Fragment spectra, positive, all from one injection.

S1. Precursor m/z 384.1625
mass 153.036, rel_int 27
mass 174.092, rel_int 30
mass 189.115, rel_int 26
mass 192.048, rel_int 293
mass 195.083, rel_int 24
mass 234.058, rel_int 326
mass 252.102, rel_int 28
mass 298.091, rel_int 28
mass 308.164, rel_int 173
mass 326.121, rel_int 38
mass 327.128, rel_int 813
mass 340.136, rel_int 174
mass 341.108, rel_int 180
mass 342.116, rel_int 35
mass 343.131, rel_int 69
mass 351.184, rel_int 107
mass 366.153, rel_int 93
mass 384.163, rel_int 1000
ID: Precursor ion composition C22H26NO3S+; no structure assigned. RT = 257 s

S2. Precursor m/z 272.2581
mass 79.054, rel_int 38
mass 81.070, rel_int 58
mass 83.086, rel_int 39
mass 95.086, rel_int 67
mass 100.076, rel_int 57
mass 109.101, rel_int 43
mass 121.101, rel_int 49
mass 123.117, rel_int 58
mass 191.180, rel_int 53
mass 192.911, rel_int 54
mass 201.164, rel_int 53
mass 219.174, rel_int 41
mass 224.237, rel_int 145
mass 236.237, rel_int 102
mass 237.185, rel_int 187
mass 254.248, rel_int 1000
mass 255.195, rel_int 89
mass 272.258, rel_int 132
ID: Fragments: 254.248 C16H32NO+, 224.237 C15H30N+. Ion C16H34NO2+, likely [M+H]+ of C16H33NO2; structure open. RT = 254 s

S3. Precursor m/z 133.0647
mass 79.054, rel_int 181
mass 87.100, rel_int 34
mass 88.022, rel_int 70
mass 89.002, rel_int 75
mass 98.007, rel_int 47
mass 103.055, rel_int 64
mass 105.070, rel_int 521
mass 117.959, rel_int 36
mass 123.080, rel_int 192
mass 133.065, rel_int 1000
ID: The ion is C9H9O+. Class: Benzene and substituted derivatives. RT = 244 s

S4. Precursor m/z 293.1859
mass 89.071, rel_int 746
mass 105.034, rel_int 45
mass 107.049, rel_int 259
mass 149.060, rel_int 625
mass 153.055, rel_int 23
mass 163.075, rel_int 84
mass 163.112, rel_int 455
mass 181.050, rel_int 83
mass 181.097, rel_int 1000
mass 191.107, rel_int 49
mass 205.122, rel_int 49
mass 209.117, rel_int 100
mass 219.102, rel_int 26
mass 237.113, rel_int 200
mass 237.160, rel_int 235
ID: Ion C16H25N2O3+, likely [M+H]+ of C16H24N2O3; structure open. Class: Benzene and substituted derivatives. RT = 254 s.
Structure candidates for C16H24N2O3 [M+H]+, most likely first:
- 0.19 CCC(=O)NNC(=O)CCc1ccc(O)c(C(C)(C)C)c1 (in silico)
- 0.81 none of these

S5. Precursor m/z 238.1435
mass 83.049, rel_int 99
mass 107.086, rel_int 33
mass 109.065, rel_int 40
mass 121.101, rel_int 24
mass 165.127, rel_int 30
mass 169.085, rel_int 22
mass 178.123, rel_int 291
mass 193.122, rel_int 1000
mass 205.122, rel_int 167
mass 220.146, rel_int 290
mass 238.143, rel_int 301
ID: Fragment formulas: 193.122 C12H17O2+, 178.123 C11H16NO+, 83.049 C5H7O+. The ion is C13H20NO3+. RT = 244 s

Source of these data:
Organism or sample type: Homo sapiens
MS platform: Q Exactive
Preparation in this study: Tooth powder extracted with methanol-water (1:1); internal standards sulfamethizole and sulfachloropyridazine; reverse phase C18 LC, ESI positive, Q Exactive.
Clinical group: no disease reported
Method: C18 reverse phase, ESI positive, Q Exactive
Extract: methanol-water (1:1)
Material: tooth powder
Dataset: phase2 1000 teeth
Keywords: Teeth, Stains
Accession: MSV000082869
